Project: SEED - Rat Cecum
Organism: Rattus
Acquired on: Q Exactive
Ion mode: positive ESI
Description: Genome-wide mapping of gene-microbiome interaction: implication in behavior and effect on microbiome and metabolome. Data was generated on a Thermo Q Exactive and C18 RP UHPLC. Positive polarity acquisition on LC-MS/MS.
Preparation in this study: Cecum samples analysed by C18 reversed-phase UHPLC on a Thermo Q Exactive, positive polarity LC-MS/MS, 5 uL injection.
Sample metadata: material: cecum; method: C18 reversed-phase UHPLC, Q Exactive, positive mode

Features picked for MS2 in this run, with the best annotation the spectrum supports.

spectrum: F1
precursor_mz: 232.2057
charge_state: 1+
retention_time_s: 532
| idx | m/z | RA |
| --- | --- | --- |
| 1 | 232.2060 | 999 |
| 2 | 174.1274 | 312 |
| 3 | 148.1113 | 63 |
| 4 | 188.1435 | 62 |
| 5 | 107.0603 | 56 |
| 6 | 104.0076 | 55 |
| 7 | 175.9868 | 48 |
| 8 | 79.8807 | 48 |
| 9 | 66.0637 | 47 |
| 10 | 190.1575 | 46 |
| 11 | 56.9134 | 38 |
Composition C16H26N+; not identified further.
Fragment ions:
- 148.1113 = C10H14N+
- 174.1274 = C12H16N+
- 188.1435 = C13H18N+
- 232.2060 = precursor

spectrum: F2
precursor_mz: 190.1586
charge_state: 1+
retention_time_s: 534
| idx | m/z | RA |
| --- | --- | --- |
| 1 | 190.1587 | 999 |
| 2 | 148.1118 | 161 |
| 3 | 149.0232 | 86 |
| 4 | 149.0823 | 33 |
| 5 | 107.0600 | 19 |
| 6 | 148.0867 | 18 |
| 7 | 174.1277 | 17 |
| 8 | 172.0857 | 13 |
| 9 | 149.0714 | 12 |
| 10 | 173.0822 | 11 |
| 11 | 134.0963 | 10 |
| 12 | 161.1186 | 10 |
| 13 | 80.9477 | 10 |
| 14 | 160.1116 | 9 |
Composition C13H20N+; not identified further.
Fragment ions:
- 134.0963 = C9H12N+
- 148.1118 = C10H14N+
- 160.1116 = C11H14N+
- 174.1277 = C12H16N+
- 190.1587 = precursor
Ranked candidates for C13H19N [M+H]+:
- 3,3-dimethyl-6-propan-2-yl-1,2-dihydroindole, CC(C)c1ccc2c(c1)NCC2(C)C 0.04
- 2-methyl-8-propan-2-yl-1,2,3,4-tetrahydroquinoline, CC1CCc2cccc(C(C)C)c2N1 0.04
- 3,3-dimethyl-7-propan-2-yl-1,2-dihydroindole, CC(C)c1cccc2c1NCC2(C)C 0.04
- not listed 0.88

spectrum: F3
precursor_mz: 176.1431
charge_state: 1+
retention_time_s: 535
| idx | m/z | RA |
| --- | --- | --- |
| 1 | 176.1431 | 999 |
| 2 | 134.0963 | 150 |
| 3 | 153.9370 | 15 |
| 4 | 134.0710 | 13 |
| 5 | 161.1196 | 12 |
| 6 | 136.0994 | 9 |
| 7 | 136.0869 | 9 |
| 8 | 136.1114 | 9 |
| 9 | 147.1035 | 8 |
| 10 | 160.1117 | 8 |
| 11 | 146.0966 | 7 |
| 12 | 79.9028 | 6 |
Composition C12H18N+; not identified further.
Fragment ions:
- 134.0963 = C9H12N+
- 136.1114 = C9H14N+
- 146.0966 = C10H12N+
- 160.1117 = C11H14N+
- 176.1431 = precursor

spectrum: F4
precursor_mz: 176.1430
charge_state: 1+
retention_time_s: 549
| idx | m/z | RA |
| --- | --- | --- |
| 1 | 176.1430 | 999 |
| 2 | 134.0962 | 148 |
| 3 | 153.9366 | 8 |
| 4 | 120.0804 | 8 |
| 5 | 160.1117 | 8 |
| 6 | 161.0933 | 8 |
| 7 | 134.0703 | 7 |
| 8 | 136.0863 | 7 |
Composition C12H18N+; not identified further.
Fragment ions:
- 120.0804 = C8H10N+
- 134.0962 = C9H12N+
- 160.1117 = C11H14N+
- 176.1430 = precursor

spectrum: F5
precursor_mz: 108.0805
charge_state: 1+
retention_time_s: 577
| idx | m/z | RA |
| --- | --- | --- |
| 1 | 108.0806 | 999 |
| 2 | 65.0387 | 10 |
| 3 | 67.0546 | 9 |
Composition C7H10N+; not identified further.
Fragment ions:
- 65.0387 = C5H5+
- 67.0546 = C5H7+
- 108.0806 = precursor
